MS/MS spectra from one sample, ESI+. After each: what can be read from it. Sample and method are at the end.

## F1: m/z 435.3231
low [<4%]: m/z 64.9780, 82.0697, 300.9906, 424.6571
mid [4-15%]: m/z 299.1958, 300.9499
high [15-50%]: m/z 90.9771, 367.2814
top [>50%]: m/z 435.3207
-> No confident match or formula. Observed at 616 s. Energy setting: 40.

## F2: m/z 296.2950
mid [4-15%]: m/z 67.0549 [C5H7+], 71.0862 [C5H11+], 81.0705 [C6H9+], 85.1017 [C6H13+], 93.0704 [C7H9+], 95.0859 [C7H11+], 97.0653 [C6H9O+ (loss of C13H29N)], 100.0761 [C5H10NO+ (loss of C14H28)], 107.0858 [C8H11+ (loss of C11H27NO)], 109.1014 [C8H13+ (loss of C11H25NO)], 111.0808 [C7H11O+ (loss of C12H27N)], 111.1172 [C8H15+ (loss of C11H23NO)], 114.0913 [C6H12NO+ (loss of C13H26)], 121.1013 [C9H13+ (loss of C10H25NO)], 123.1169 [C9H15+ (loss of C10H23NO)], 125.0960 [C8H13O+ (loss of C11H25N)], 128.1071 [C7H14NO+ (loss of C12H24)], 135.1168 [C10H15+ (loss of C9H23NO)], 149.1325 [C11H17+ (loss of C8H21NO)], 261.2576 [C19H33+ (loss of H2O + NH3)], 283.0304
high [15-50%]: m/z 55.0550 [C4H7+], 57.0706 [C4H9+], 69.0705 [C5H9+], 83.0861 [C6H11+], 97.1015 [C7H13+ (loss of C12H25NO)], 279.2683 [C19H35O+ (loss of NH3)]
top [>50%]: m/z 296.2947 [precursor]
-> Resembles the [M+H]+ spectrum of FA 22:1 amide (m/z 338.3417); the precursor differs by -C3H6. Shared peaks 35, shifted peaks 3. Ion C19H38NO+, neutral C19H37NO. Likely change: C3H6 fewer (shorter chain). Observed at 620 s. Energy setting: 40.

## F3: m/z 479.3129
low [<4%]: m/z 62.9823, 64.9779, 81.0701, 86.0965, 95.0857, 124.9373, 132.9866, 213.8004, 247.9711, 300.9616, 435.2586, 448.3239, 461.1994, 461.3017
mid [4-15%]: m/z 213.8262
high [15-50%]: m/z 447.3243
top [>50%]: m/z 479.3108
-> No confident match or formula. Observed at 621 s. Energy setting: 40.

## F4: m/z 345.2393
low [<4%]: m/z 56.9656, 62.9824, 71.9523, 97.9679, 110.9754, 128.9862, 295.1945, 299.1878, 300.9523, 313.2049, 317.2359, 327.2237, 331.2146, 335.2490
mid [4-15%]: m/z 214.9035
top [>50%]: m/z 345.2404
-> Unknown. Observed at 620 s. Energy setting: 40.

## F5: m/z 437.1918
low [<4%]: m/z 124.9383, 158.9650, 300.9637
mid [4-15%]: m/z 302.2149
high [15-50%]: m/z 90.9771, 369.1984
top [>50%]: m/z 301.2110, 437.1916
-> Not annotated. Observed at 619 s. Energy setting: 40.

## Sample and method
Source: Triticum aestivum
Instrument: Thermo Q Exactive HF-X Orbitrap
Strain: Zhoumai 22
Method: positive polarity, C18
Extract: 80% methanol
Material: grain
This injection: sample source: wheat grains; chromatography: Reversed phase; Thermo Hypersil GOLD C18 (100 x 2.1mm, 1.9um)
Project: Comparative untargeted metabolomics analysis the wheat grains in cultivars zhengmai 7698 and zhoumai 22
